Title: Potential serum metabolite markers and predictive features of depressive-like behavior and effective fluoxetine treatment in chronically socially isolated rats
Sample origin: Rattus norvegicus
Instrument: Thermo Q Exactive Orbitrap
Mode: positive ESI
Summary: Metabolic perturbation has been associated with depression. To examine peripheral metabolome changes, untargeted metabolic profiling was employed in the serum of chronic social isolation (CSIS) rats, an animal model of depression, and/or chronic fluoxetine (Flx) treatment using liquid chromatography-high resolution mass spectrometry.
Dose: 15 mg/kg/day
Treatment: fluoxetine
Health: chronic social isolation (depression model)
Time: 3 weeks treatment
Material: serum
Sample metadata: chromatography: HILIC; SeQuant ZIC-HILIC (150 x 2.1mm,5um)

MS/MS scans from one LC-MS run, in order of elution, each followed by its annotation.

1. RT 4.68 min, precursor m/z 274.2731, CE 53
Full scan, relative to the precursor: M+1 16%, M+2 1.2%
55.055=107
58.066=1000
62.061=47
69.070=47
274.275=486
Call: Ion formula C16H36NO2+; adduct and structure open.
Peak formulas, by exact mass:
274.275 C16H36NO2+ (precursor)
69.070 C5H9+
62.061 C2H8NO+
58.066 C3H8N+
55.055 C4H7+

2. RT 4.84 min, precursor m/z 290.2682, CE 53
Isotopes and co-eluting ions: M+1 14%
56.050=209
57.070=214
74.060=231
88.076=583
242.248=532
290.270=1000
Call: Ion formula C16H36NO3+; adduct and structure open. Likely class: Organonitrogen compounds.
Peak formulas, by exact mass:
290.270 C16H36NO3+ (precursor)
242.248 C15H32NO+ loss of CH4O2
88.076 C4H10NO+
74.060 C3H8NO+
57.070 C4H9+
56.050 C3H6N+

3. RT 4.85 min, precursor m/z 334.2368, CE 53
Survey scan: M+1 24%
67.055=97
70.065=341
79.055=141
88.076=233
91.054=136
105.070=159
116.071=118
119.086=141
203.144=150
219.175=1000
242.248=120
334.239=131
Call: C20H32NO3+; most likely C20H31NO3 as [M+H]+. No structure assigned.
Chance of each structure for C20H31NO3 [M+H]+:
0.19 CC(C)(C)c1cc(CN2CCCC2C(=O)O)cc(C(C)(C)C)c1O (in silico)
0.81 other
Peak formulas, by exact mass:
334.239 C20H32NO3+ (precursor)
219.175 C15H23O+
203.144 C14H19O+
119.086 C9H11+
116.071 C5H10NO2+
105.070 C8H9+
91.054 C7H7+
88.076 C4H10NO+
79.055 C6H7+
70.065 C4H8N+
67.055 C5H7+

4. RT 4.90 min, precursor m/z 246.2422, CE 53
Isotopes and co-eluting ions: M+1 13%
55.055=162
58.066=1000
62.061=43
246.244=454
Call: Ion formula C14H32NO2+; adduct and structure open.
Peak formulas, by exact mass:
246.244 C14H32NO2+ (precursor)
62.061 C2H8NO+
58.066 C3H8N+
55.055 C4H7+

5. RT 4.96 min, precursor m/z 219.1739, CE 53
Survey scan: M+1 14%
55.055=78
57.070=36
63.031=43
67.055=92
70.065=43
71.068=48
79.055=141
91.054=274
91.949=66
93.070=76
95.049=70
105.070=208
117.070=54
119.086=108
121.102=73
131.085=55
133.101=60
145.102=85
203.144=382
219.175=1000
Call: The ion is best explained as C15H23O+.
Peak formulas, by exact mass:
219.175 C15H23O+ (precursor)
203.144 C14H19O+ loss of CH4
145.102 C11H13+ loss of C4H10O
133.101 C10H13+ loss of C5H10O
131.085 C10H11+ loss of C5H12O
121.102 C9H13+ loss of C6H10O
119.086 C9H11+
117.070 C9H9+
105.070 C8H9+
95.049 C6H7O+
93.070 C7H9+
91.054 C7H7+
79.055 C6H7+
67.055 C5H7+
57.070 C4H9+
55.055 C4H7+
